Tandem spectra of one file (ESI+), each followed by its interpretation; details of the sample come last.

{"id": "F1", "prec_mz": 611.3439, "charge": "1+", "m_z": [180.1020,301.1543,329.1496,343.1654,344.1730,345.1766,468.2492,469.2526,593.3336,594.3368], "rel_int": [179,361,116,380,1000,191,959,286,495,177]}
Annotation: C33H47N4O7+; most likely C33H46N4O7 as [M+H]+. No structure assigned. Class: Tetrapyrroles and derivatives. Estimated probability 0.97. Eluted at 187 s.
Peak formulas, by exact mass: m/z 593.3336 C33H45N4O6+ loss of H2O | m/z 468.2492 C26H34N3O5+ | m/z 344.1730 C19H24N2O4+• | m/z 343.1654 C19H23N2O4+ | m/z 329.1496 C18H21N2O4+ | m/z 301.1543 C17H21N2O3+ | m/z 180.1020 C10H14NO2+

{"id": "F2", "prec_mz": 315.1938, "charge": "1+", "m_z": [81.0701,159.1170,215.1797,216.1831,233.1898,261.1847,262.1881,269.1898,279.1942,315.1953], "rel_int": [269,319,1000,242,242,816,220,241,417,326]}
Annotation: Ion formula C20H27O3+; adduct and structure open. Estimated probability 0.99. Eluted at 192 s.
Peak formulas, by exact mass: m/z 315.1953 C20H27O3+ precursor | m/z 269.1898 C19H25O+ loss of CH2O2 | m/z 261.1847 C17H25O2+ loss of C3H2O | m/z 233.1898 C16H25O+ loss of C4H2O2 | m/z 215.1797 C16H23+ | m/z 159.1170 C12H15+ | m/z 81.0701 C6H9+

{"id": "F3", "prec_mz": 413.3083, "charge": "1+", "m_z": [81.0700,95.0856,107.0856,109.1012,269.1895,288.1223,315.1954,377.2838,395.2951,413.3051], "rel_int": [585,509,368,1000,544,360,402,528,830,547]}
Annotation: Ion formula C27H41O3+; adduct and structure open. Estimated probability 1.00. Eluted at 193 s.
Peak formulas, by exact mass: m/z 413.3051 C27H41O3+ precursor | m/z 395.2951 C27H39O2+ loss of H2O | m/z 377.2838 C27H37O+ loss of 2 H2O | m/z 315.1954 C20H27O3+ loss of C7H14 | m/z 269.1895 C19H25O+ | m/z 109.1012 C8H13+ | m/z 107.0856 C8H11+ | m/z 95.0856 C7H11+ | m/z 81.0700 C6H9+
Structure candidates, most likely first: Calcipotriol, C=C1C(=CC=C2CCCC3(C)C2CCC3C(C)C=CC(O)C2CC2)CC(O)CC1O as [M+H]+ 11% | CC(C)(O)CCC(O)C(C)(O)C1CCC2=C3C=CC4CC(O)C(O)CC4(C)C3CCC21C as [M+H-2H2O]+ 5% | CC(C)(O)CC=CC(C)(O)C1CCC2(O)C3=CCC4CC(O)C(O)CC4(C)C3CCC12C as [M+H-2H2O]+ 4% | something else 80%

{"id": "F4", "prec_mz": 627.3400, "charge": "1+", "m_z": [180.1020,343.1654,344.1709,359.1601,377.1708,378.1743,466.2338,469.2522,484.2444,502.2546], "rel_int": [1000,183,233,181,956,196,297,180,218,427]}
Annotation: C33H47N4O8+; most likely C33H46N4O8 as [M+H]+. No structure assigned. Estimated probability 0.95. Eluted at 198 s.
Peak formulas, by exact mass: m/z 502.2546 C26H36N3O7+ | m/z 484.2444 C26H34N3O6+ | m/z 469.2522 C23H37N2O8+ | m/z 466.2338 C26H32N3O5+ | m/z 377.1708 C19H25N2O6+ | m/z 359.1601 C19H23N2O5+ | m/z 344.1709 C16H26NO7+ | m/z 343.1654 C19H23N2O4+ | m/z 180.1020 C10H14NO2+

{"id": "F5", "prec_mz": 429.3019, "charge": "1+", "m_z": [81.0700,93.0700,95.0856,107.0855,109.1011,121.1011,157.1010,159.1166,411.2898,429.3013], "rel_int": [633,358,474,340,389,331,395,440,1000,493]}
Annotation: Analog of 9-acetyl-17-hydroxy-10,14-dimethyl-20-oxahexacyclo[11.9.0.0<2,10>.0<4,9>.0<14, 19>.0<19,21>]docosane (CC(=O)C12CCCCC1CC1C3CC4OC45CC(O)CCC5(C)C3CCC12C); mass difference +42.0106, +C2H2O. That gives C27H40O4 ([M+H]+). The scaffold is a hypothesis. Eluted at 199 s.
Peak formulas, by exact mass: m/z 429.3013 C27H41O4+ precursor | m/z 411.2898 C27H39O3+ loss of H2O | m/z 159.1166 C12H15+ | m/z 157.1010 C12H13+ | m/z 109.1011 C8H13+ | m/z 107.0855 C8H11+ | m/z 95.0856 C7H11+ | m/z 93.0700 C7H9+ | m/z 81.0700 C6H9+

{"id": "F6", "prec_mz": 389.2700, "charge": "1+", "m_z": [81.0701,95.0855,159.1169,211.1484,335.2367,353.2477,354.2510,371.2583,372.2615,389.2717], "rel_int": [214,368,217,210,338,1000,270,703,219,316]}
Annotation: Ion formula C24H37O4+; adduct and structure open. Estimated probability 1.00. Eluted at 199 s.
Peak formulas, by exact mass: m/z 389.2717 C24H37O4+ precursor | m/z 371.2583 C24H35O3+ loss of H2O | m/z 353.2477 C24H33O2+ loss of 2 H2O | m/z 335.2367 C24H31O+ loss of 3 H2O | m/z 211.1484 C16H19+ | m/z 159.1169 C12H15+ | m/z 95.0855 C7H11+ | m/z 81.0701 C6H9+

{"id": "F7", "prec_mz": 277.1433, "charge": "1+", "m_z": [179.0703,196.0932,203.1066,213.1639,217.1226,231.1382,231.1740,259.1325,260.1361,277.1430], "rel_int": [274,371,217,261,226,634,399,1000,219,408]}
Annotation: Ion formula C16H21O4+; adduct and structure open. Estimated probability 0.99. Eluted at 200 s.
Peak formulas, by exact mass: m/z 277.1430 C16H21O4+ precursor | m/z 259.1325 C16H19O3+ loss of H2O | m/z 231.1382 C15H19O2+ loss of CH2O2 | m/z 217.1226 C14H17O2+ loss of C2H4O2 | m/z 203.1066 C13H15O2+ loss of C3H6O2 | m/z 179.0703 C10H11O3+ loss of C6H10O
Structure candidates, most likely first: CC(=CCC1=C(C)C(=O)C(C)=C(C)C1=O)CCC(=O)O as [M+H]+ 10% | Cc1c(C)c(O)c(C=CC2(C)CCC(=O)O2)c(C)c1O as [M+H]+ 5% | Tocopheronic acid, CC1=C(C)C(=O)C(CCC(C)(O)CCC(=O)O)=C(C)C1=O as [M+H-H2O]+ 4% | something else 81%

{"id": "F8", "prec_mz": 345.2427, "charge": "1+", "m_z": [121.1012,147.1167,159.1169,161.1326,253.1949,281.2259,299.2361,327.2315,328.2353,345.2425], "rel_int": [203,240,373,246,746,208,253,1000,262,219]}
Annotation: Ion formula C22H33O3+; adduct and structure open. Estimated probability 1.00. Eluted at 202 s.
Peak formulas, by exact mass: m/z 345.2425 C22H33O3+ precursor | m/z 327.2315 C22H31O2+ loss of H2O | m/z 299.2361 C21H31O+ loss of CH2O2 | m/z 281.2259 C21H29+ loss of CH2O2 + H2O | m/z 253.1949 C19H25+ loss of C3H8O3 | m/z 161.1326 C12H17+ | m/z 159.1169 C12H15+ | m/z 147.1167 C11H15+

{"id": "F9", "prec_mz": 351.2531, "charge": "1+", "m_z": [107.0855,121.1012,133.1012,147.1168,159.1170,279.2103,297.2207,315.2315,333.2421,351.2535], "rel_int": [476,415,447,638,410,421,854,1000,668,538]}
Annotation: Level 3: related to the [M+H-H2O]+ ion of aphidicolin, CC1(CO)C(O)CCC2(C)C1CCC1CC3CC12CCC3(O)CO, with +CH2O (+30.0106 Da). That gives C21H35O4+. The scaffold is a hypothesis. Eluted at 203 s.
Peak formulas, by exact mass: m/z 351.2535 C21H35O4+ precursor | m/z 333.2421 C21H33O3+ loss of H2O | m/z 315.2315 C21H31O2+ loss of 2 H2O | m/z 297.2207 C21H29O+ loss of 3 H2O | m/z 159.1170 C12H15+ | m/z 147.1168 C11H15+ | m/z 133.1012 C10H13+ | m/z 107.0855 C8H11+

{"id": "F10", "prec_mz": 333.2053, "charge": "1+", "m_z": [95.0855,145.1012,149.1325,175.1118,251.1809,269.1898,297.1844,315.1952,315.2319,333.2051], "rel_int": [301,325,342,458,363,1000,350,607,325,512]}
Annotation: Ion formula C20H29O4+; adduct and structure open. Estimated probability 1.00. Eluted at 203 s.
Peak formulas, by exact mass: m/z 333.2051 C20H29O4+ precursor | m/z 315.1952 C20H27O3+ loss of H2O | m/z 297.1844 C20H25O2+ loss of 2 H2O | m/z 269.1898 C19H25O+ loss of CH2O2 + H2O | m/z 251.1809 C19H23+ loss of CH6O4 | m/z 175.1118 C12H15O+ | m/z 149.1325 C11H17+ | m/z 145.1012 C11H13+ | m/z 95.0855 C7H11+

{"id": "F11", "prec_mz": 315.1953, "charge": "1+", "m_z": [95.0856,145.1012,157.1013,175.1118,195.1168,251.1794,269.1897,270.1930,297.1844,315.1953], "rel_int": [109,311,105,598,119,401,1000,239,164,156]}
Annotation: Ion formula C20H27O3+; adduct and structure open. Estimated probability 1.00. Eluted at 203 s.
Peak formulas, by exact mass: m/z 315.1953 C20H27O3+ precursor | m/z 297.1844 C20H25O2+ loss of H2O | m/z 269.1897 C19H25O+ loss of CH2O2 | m/z 251.1794 C19H23+ loss of CH2O2 + H2O | m/z 195.1168 C15H15+ | m/z 175.1118 C12H15O+ | m/z 157.1013 C12H13+ | m/z 145.1012 C11H13+ | m/z 95.0856 C7H11+

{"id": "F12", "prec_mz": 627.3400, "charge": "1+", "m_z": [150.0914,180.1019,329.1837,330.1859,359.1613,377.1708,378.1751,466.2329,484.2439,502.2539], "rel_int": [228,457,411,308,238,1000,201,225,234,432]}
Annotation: C33H47N4O8+; most likely C33H46N4O8 as [M+H]+. No structure assigned. Estimated probability 0.97. Eluted at 209 s.
Peak formulas, by exact mass: m/z 502.2539 C26H36N3O7+ | m/z 484.2439 C26H34N3O6+ | m/z 466.2329 C26H32N3O5+ | m/z 377.1708 C19H25N2O6+ | m/z 359.1613 C19H23N2O5+ | m/z 180.1019 C10H14NO2+ | m/z 150.0914 C9H12NO+

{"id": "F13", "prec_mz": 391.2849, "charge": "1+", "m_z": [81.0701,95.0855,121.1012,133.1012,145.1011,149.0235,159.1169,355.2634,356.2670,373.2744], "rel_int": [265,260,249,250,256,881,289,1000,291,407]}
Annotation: Ion formula C24H39O4+; adduct and structure open. Class: Steroids and steroid derivatives. Estimated probability 1.00. Eluted at 210 s.
Peak formulas, by exact mass: m/z 373.2744 C24H37O3+ loss of H2O | m/z 355.2634 C24H35O2+ loss of 2 H2O | m/z 159.1169 C12H15+ | m/z 149.0235 C8H5O3+ | m/z 145.1011 C11H13+ | m/z 133.1012 C10H13+ | m/z 95.0855 C7H11+ | m/z 81.0701 C6H9+

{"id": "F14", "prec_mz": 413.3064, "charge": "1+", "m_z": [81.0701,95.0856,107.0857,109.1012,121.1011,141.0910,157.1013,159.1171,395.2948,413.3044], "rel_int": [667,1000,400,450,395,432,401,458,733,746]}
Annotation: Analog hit: 9-acetyl-17-hydroxy-10,14-dimethyl-20-oxahexacyclo[11.9.0.0<2,10>.0<4,9>.0<14, 19>.0<19,21>]docosane | CC(=O)C12CCCCC1CC1C3CC4OC45CC(O)CCC5(C)C3CCC12C | [M+H-H2O]+ | delta +44.0262 | +C2H4O. Ion formula C27H41O3+. Treat the relationship as a lead only. Eluted at 211 s.
Peak formulas, by exact mass: m/z 413.3044 C27H41O3+ precursor | m/z 395.2948 C27H39O2+ loss of H2O | m/z 159.1171 C12H15+ | m/z 157.1013 C12H13+ | m/z 109.1012 C8H13+ | m/z 107.0857 C8H11+ | m/z 95.0856 C7H11+ | m/z 81.0701 C6H9+

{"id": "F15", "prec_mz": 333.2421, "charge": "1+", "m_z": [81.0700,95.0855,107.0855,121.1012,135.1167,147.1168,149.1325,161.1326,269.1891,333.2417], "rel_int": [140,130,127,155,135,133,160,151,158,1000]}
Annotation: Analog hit: 11-Keto-pregnanediol | CC(O)C1CCC2C3CCC4CC(O)CCC4(C)C3C(=O)CC12C | [M+H]+ | delta -2.0157 | -H2. That gives C21H32O3 ([M+H]+). The formula is firmer than the structure. Eluted at 216 s.
Peak formulas, by exact mass: m/z 333.2417 C21H33O3+ precursor | m/z 161.1326 C12H17+ | m/z 149.1325 C11H17+ | m/z 147.1168 C11H15+ | m/z 135.1167 C10H15+ | m/z 107.0855 C8H11+ | m/z 95.0855 C7H11+

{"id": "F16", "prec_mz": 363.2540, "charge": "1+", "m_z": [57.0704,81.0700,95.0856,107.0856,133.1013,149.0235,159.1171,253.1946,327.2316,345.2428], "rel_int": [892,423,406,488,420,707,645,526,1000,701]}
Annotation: Ion formula C22H35O4+; adduct and structure open. Estimated probability 0.99. Eluted at 216 s.
Peak formulas, by exact mass: m/z 345.2428 C22H33O3+ loss of H2O | m/z 327.2316 C22H31O2+ loss of 2 H2O | m/z 253.1946 C19H25+ | m/z 159.1171 C12H15+ | m/z 149.0235 C8H5O3+ | m/z 133.1013 C10H13+ | m/z 107.0856 C8H11+ | m/z 95.0856 C7H11+ | m/z 81.0700 C6H9+ | m/z 57.0704 C4H9+

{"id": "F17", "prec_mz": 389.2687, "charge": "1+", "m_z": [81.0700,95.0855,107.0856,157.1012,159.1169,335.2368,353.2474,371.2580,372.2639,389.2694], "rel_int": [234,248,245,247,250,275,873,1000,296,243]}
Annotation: Ion formula C24H37O4+; adduct and structure open. Estimated probability 1.00. Eluted at 217 s.
Peak formulas, by exact mass: m/z 389.2694 C24H37O4+ precursor | m/z 371.2580 C24H35O3+ loss of H2O | m/z 353.2474 C24H33O2+ loss of 2 H2O | m/z 335.2368 C24H31O+ loss of 3 H2O | m/z 159.1169 C12H15+ | m/z 157.1012 C12H13+ | m/z 107.0856 C8H11+ | m/z 95.0855 C7H11+ | m/z 81.0700 C6H9+

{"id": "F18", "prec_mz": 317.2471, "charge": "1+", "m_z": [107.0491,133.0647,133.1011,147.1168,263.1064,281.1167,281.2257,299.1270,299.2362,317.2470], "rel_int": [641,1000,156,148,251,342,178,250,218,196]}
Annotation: Ion formula C21H33O2+; adduct and structure open. Estimated probability 1.00. Eluted at 219 s.
Peak formulas, by exact mass: m/z 317.2470 C21H33O2+ precursor | m/z 299.2362 C21H31O+ loss of H2O | m/z 281.2257 C21H29+ loss of 2 H2O | m/z 147.1168 C11H15+ | m/z 133.1011 C10H13+ | m/z 133.0647 C9H9O+ | m/z 107.0491 C7H7O+

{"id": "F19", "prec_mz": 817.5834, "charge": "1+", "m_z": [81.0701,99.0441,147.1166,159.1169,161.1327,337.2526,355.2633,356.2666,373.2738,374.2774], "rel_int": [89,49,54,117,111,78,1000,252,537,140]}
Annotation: Ion formula C48H81O10+; adduct and structure open. Class: Steroids and steroid derivatives. Estimated probability 1.00. Eluted at 222 s.
Peak formulas, by exact mass: m/z 373.2738 C24H37O3+ | m/z 355.2633 C24H35O2+ | m/z 337.2526 C24H33O+ | m/z 161.1327 C12H17+ | m/z 159.1169 C12H15+ | m/z 147.1166 C11H15+ | m/z 99.0441 C5H7O2+ | m/z 81.0701 C6H9+
Structure candidates for C24H40O5 [2M+H]+, most likely first: cholic acid, CC(CCC(=O)O)C1CCC2C3C(O)CC4CC(O)CCC4(C)C3CC(O)C12C 30% | something else 70%

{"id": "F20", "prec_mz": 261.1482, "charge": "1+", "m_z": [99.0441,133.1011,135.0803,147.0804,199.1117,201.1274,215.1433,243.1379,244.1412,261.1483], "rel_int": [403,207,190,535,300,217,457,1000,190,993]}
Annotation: Ion formula C16H21O3+; adduct and structure open. Estimated probability 0.99. Eluted at 222 s.
Peak formulas, by exact mass: m/z 261.1483 C16H21O3+ precursor | m/z 243.1379 C16H19O2+ loss of H2O | m/z 215.1433 C15H19O+ loss of CH2O2 | m/z 201.1274 C14H17O+ loss of C2H4O2 | m/z 199.1117 C14H15O+ loss of C2H6O2 | m/z 147.0804 C10H11O+ | m/z 135.0803 C9H11O+ | m/z 133.1011 C10H13+ | m/z 99.0441 C5H7O2+

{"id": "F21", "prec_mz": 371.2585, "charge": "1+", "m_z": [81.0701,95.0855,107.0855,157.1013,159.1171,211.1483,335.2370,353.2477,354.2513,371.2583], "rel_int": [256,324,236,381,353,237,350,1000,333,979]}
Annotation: Ion formula C24H35O3+; adduct and structure open. Estimated probability 1.00. Eluted at 227 s.
Peak formulas, by exact mass: m/z 371.2583 C24H35O3+ precursor | m/z 353.2477 C24H33O2+ loss of H2O | m/z 335.2370 C24H31O+ loss of 2 H2O | m/z 211.1483 C16H19+ | m/z 159.1171 C12H15+ | m/z 157.1013 C12H13+ | m/z 107.0855 C8H11+ | m/z 95.0855 C7H11+ | m/z 81.0701 C6H9+

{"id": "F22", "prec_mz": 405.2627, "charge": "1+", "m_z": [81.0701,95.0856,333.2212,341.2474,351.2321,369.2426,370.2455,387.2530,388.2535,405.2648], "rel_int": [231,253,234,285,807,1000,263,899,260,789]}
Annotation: Level 3: related to the [M+H-2H2O]+ ion of 3alpha,6beta,7beta,12alpha-Tetrahydroxy-5beta-cholan-24-oic Acid, CC(CCC(=O)O)C1CCC2C3C(O)C(O)C4CC(O)CCC4(C)C3CC(O)C12C, with +O (+15.9949 Da). Ion formula C24H37O5+. The formula is firmer than the structure. Eluted at 230 s.
Peak formulas, by exact mass: m/z 405.2648 C24H37O5+ precursor | m/z 387.2530 C24H35O4+ loss of H2O | m/z 369.2426 C24H33O3+ loss of 2 H2O | m/z 351.2321 C24H31O2+ loss of 3 H2O | m/z 341.2474 C23H33O2+ loss of CH2O2 + H2O | m/z 333.2212 C24H29O+ loss of H8O4 | m/z 95.0856 C7H11+

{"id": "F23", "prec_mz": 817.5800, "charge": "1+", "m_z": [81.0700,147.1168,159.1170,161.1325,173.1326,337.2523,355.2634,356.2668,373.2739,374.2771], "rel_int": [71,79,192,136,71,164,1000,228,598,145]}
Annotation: Ion formula C48H81O10+; adduct and structure open. Estimated probability 1.00. Eluted at 233 s.
Peak formulas, by exact mass: m/z 373.2739 C24H37O3+ | m/z 355.2634 C24H35O2+ | m/z 337.2523 C24H33O+ | m/z 173.1326 C13H17+ | m/z 161.1325 C12H17+ | m/z 159.1170 C12H15+ | m/z 147.1168 C11H15+ | m/z 81.0700 C6H9+
Structure candidates for C24H40O5 [2M+H]+, most likely first: Muricholic acid, CC(CCC(=O)O)C1CCC2C3C(O)C(O)C4CC(O)CCC4(C)C3CCC12C 30% | something else 70%

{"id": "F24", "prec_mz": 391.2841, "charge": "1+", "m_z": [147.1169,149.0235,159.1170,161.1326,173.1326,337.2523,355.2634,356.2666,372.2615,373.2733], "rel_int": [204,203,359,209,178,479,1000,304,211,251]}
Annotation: C24H39O4+; most likely C24H38O4 as [M+H]+. No structure assigned. Class: Steroids and steroid derivatives. Estimated probability 0.81. Eluted at 235 s.
Peak formulas, by exact mass: m/z 373.2733 C24H37O3+ loss of H2O | m/z 355.2634 C24H35O2+ loss of 2 H2O | m/z 337.2523 C24H33O+ loss of 3 H2O | m/z 173.1326 C13H17+ | m/z 161.1326 C12H17+ | m/z 159.1170 C12H15+ | m/z 149.0235 C8H5O3+ | m/z 147.1169 C11H15+
Structure candidates for C24H38O4 [M+H]+, most likely first: 3beta,6beta-Dihydroxychol-4-en-24-oic Acid, CC(CCC(=O)O)C1CCC2C3CC(O)C4=CC(O)CCC4(C)C3CCC12C 6% | 3beta,7beta-Dihydroxychol-5-en-24-oic Acid, CC(CCC(=O)O)C1CCC2C3C(O)C=C4CC(O)CCC4(C)C3CCC12C 6% | something else 88%

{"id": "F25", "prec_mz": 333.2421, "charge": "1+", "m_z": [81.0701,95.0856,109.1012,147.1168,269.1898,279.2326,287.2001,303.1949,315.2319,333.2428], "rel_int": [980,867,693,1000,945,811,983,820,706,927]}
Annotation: Ion formula C21H33O3+; adduct and structure open. Estimated probability 1.00. Eluted at 236 s.
Peak formulas, by exact mass: m/z 333.2428 C21H33O3+ precursor | m/z 315.2319 C21H31O2+ loss of H2O | m/z 303.1949 C19H27O3+ loss of C2H6 | m/z 287.2001 C19H27O2+ loss of C2H6O | m/z 279.2326 C18H31O2+ loss of C3H2O | m/z 269.1898 C19H25O+ loss of C2H8O2 | m/z 147.1168 C11H15+ | m/z 109.1012 C8H13+ | m/z 95.0856 C7H11+ | m/z 81.0701 C6H9+

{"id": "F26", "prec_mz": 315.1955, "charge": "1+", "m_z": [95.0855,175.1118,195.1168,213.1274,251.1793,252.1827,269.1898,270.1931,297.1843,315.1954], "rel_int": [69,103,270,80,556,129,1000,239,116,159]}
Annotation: Ion formula C20H27O3+; adduct and structure open. Estimated probability 1.00. Eluted at 237 s.
Peak formulas, by exact mass: m/z 315.1954 C20H27O3+ precursor | m/z 297.1843 C20H25O2+ loss of H2O | m/z 269.1898 C19H25O+ loss of CH2O2 | m/z 251.1793 C19H23+ loss of CH2O2 + H2O | m/z 213.1274 C15H17O+ | m/z 195.1168 C15H15+ | m/z 175.1118 C12H15O+ | m/z 95.0855 C7H11+

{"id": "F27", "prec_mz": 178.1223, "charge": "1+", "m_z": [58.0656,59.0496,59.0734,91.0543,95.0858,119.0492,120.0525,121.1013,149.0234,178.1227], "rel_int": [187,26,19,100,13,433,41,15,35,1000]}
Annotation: Ion formula C11H16NO+; adduct and structure open. Estimated probability 1.00. Eluted at 241 s.
Peak formulas, by exact mass: m/z 178.1227 C11H16NO+ precursor | m/z 119.0492 C8H7O+ loss of C3H9N | m/z 91.0543 C7H7+ loss of C4H9NO | m/z 59.0496 C3H7O+ | m/z 58.0656 C3H8N+
Structure candidates for C11H16NO [M]+, most likely first: (3-formylphenyl)methyl-trimethylazanium, C[N+](C)(C)Cc1cccc(C=O)c1 31% | (2-formylphenyl)methyl-trimethylazanium, C[N+](C)(C)Cc1ccccc1C=O 27% | trimethyl(phenacyl)azanium, C[N+](C)(C)CC(=O)c1ccccc1 16% | (4-formylphenyl)methyl-trimethylazanium, C[N+](C)(C)Cc1ccc(C=O)cc1 4% | something else 22%

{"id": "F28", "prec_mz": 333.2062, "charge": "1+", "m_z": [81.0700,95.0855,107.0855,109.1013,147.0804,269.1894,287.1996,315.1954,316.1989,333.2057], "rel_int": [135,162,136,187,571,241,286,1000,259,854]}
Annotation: Ion formula C20H29O4+; adduct and structure open. Estimated probability 1.00. Eluted at 243 s.
Peak formulas, by exact mass: m/z 333.2057 C20H29O4+ precursor | m/z 315.1954 C20H27O3+ loss of H2O | m/z 287.1996 C19H27O2+ loss of CH2O2 | m/z 269.1894 C19H25O+ loss of CH2O2 + H2O | m/z 147.0804 C10H11O+ | m/z 109.1013 C8H13+ | m/z 107.0855 C8H11+ | m/z 95.0855 C7H11+ | m/z 81.0700 C6H9+

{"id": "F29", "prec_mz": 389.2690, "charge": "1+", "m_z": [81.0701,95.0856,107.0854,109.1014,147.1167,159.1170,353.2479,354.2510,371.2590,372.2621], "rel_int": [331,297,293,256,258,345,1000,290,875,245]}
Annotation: Ion formula C24H37O4+; adduct and structure open. Estimated probability 1.00. Eluted at 246 s.
Peak formulas, by exact mass: m/z 371.2590 C24H35O3+ loss of H2O | m/z 353.2479 C24H33O2+ loss of 2 H2O | m/z 159.1170 C12H15+ | m/z 147.1167 C11H15+ | m/z 109.1014 C8H13+ | m/z 107.0854 C8H11+ | m/z 95.0856 C7H11+ | m/z 81.0701 C6H9+

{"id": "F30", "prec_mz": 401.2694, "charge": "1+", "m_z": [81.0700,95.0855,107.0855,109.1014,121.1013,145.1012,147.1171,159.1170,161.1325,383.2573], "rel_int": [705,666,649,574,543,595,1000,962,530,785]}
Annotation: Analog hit: Muricholic acid | CC(CCC(=O)O)C1CCC2C3C(O)C(O)C4CC(O)CCC4(C)C3CCC12C | [M+H-2H2O]+ | delta +27.9949 | +CO. Ion formula C25H37O4+. The link is tentative. Eluted at 249 s.
Peak formulas, by exact mass: m/z 383.2573 C25H35O3+ loss of H2O | m/z 161.1325 C12H17+ | m/z 159.1170 C12H15+ | m/z 147.1171 C11H15+ | m/z 145.1012 C11H13+ | m/z 109.1014 C8H13+ | m/z 107.0855 C8H11+ | m/z 95.0855 C7H11+ | m/z 81.0700 C6H9+

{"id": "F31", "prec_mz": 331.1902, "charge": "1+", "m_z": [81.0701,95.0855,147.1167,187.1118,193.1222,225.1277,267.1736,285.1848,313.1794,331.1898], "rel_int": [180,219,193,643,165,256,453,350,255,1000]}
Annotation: Ion formula C20H27O4+; adduct and structure open. Estimated probability 1.00. Eluted at 249 s.
Peak formulas, by exact mass: m/z 331.1898 C20H27O4+ precursor | m/z 313.1794 C20H25O3+ loss of H2O | m/z 285.1848 C19H25O2+ loss of CH2O2 | m/z 267.1736 C19H23O+ loss of CH2O2 + H2O | m/z 225.1277 C16H17O+ | m/z 193.1222 C12H17O2+ | m/z 187.1118 C13H15O+ | m/z 147.1167 C11H15+ | m/z 95.0855 C7H11+ | m/z 81.0701 C6H9+

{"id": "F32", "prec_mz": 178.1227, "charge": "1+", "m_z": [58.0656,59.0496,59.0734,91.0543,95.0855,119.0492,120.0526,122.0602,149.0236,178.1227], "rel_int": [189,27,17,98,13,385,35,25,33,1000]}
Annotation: Ion formula C11H16NO+; adduct and structure open. Estimated probability 1.00. Eluted at 252 s.
Peak formulas, by exact mass: m/z 178.1227 C11H16NO+ precursor | m/z 122.0602 C7H8NO+ loss of C4H8 | m/z 119.0492 C8H7O+ loss of C3H9N | m/z 91.0543 C7H7+ loss of C4H9NO | m/z 59.0496 C3H7O+ | m/z 58.0656 C3H8N+
Structure candidates for C11H16NO [M]+, most likely first: (3-formylphenyl)methyl-trimethylazanium, C[N+](C)(C)Cc1cccc(C=O)c1 31% | (2-formylphenyl)methyl-trimethylazanium, C[N+](C)(C)Cc1ccccc1C=O 27% | trimethyl(phenacyl)azanium, C[N+](C)(C)CC(=O)c1ccccc1 16% | (4-formylphenyl)methyl-trimethylazanium, C[N+](C)(C)Cc1ccc(C=O)cc1 4% | something else 22%

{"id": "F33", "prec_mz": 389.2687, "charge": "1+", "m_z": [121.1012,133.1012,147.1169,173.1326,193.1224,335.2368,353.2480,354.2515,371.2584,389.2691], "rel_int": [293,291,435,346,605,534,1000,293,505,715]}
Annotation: Ion formula C24H37O4+; adduct and structure open. Estimated probability 1.00. Eluted at 257 s.
Peak formulas, by exact mass: m/z 389.2691 C24H37O4+ precursor | m/z 371.2584 C24H35O3+ loss of H2O | m/z 353.2480 C24H33O2+ loss of 2 H2O | m/z 335.2368 C24H31O+ loss of 3 H2O | m/z 193.1224 C12H17O2+ | m/z 173.1326 C13H17+ | m/z 147.1169 C11H15+ | m/z 133.1012 C10H13+

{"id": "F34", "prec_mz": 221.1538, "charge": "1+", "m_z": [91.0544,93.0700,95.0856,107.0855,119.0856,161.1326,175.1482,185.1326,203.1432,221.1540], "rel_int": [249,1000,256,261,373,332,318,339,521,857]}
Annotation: Ion formula C14H21O2+; adduct and structure open. Estimated probability 1.00. Eluted at 259 s.
Peak formulas, by exact mass: m/z 221.1540 C14H21O2+ precursor | m/z 203.1432 C14H19O+ loss of H2O | m/z 185.1326 C14H17+ loss of 2 H2O | m/z 175.1482 C13H19+ loss of CH2O2 | m/z 161.1326 C12H17+ loss of C2H4O2 | m/z 119.0856 C9H11+ | m/z 107.0855 C8H11+ | m/z 95.0856 C7H11+ | m/z 93.0700 C7H9+ | m/z 91.0544 C7H7+

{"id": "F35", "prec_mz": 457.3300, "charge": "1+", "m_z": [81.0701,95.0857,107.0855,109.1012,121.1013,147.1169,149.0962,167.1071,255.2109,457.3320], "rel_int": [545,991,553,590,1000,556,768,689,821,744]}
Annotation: Tentative composition C29H45O4+. Another ion of the same compound would help confirm this. Estimated probability 0.89. Eluted at 262 s.
Peak formulas, by exact mass: m/z 457.3320 C29H45O4+ precursor | m/z 255.2109 C19H27+ | m/z 167.1071 C10H15O2+ | m/z 149.0962 C10H13O+ | m/z 147.1169 C11H15+ | m/z 109.1012 C8H13+ | m/z 107.0855 C8H11+ | m/z 95.0857 C7H11+ | m/z 81.0701 C6H9+

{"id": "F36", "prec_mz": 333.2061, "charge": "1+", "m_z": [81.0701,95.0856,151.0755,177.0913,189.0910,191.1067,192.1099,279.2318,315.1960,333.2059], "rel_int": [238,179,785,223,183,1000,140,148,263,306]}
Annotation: Ion formula C20H29O4+; adduct and structure open. Estimated probability 1.00. Eluted at 263 s.
Peak formulas, by exact mass: m/z 333.2059 C20H29O4+ precursor | m/z 315.1960 C20H27O3+ loss of H2O | m/z 191.1067 C12H15O2+ | m/z 189.0910 C12H13O2+ | m/z 177.0913 C11H13O2+ | m/z 151.0755 C9H11O2+ | m/z 95.0856 C7H11+ | m/z 81.0701 C6H9+

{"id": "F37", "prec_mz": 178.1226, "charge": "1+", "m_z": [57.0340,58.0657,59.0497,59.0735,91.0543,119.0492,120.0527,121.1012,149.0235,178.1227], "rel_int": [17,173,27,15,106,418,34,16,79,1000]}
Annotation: Ion formula C11H16NO+; adduct and structure open. Estimated probability 1.00. Eluted at 263 s.
Peak formulas, by exact mass: m/z 178.1227 C11H16NO+ precursor | m/z 119.0492 C8H7O+ loss of C3H9N | m/z 91.0543 C7H7+ loss of C4H9NO | m/z 59.0497 C3H7O+ | m/z 58.0657 C3H8N+ | m/z 57.0340 C3H5O+
Structure candidates for C11H16NO [M]+, most likely first: (3-formylphenyl)methyl-trimethylazanium, C[N+](C)(C)Cc1cccc(C=O)c1 31% | (2-formylphenyl)methyl-trimethylazanium, C[N+](C)(C)Cc1ccccc1C=O 27% | trimethyl(phenacyl)azanium, C[N+](C)(C)CC(=O)c1ccccc1 16% | (4-formylphenyl)methyl-trimethylazanium, C[N+](C)(C)Cc1ccc(C=O)cc1 4% | something else 22%

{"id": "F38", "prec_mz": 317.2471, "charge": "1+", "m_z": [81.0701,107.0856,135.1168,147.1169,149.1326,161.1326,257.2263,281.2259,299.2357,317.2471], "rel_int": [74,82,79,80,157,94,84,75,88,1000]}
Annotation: Ion formula C21H33O2+; adduct and structure open. Estimated probability 1.00. Eluted at 266 s.
Peak formulas, by exact mass: m/z 317.2471 C21H33O2+ precursor | m/z 299.2357 C21H31O+ loss of H2O | m/z 281.2259 C21H29+ loss of 2 H2O | m/z 257.2263 C19H29+ loss of C2H4O2 | m/z 161.1326 C12H17+ | m/z 149.1326 C11H17+ | m/z 147.1169 C11H15+ | m/z 135.1168 C10H15+ | m/z 107.0856 C8H11+ | m/z 81.0701 C6H9+

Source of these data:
Organism: Rattus norvegicus
Mass spectrometer: Q Exactive
Preparation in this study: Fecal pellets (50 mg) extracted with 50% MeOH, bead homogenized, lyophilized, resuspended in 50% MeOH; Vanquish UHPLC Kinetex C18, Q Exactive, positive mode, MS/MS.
Material: feces
Dataset: ONR RatStudy
MassIVE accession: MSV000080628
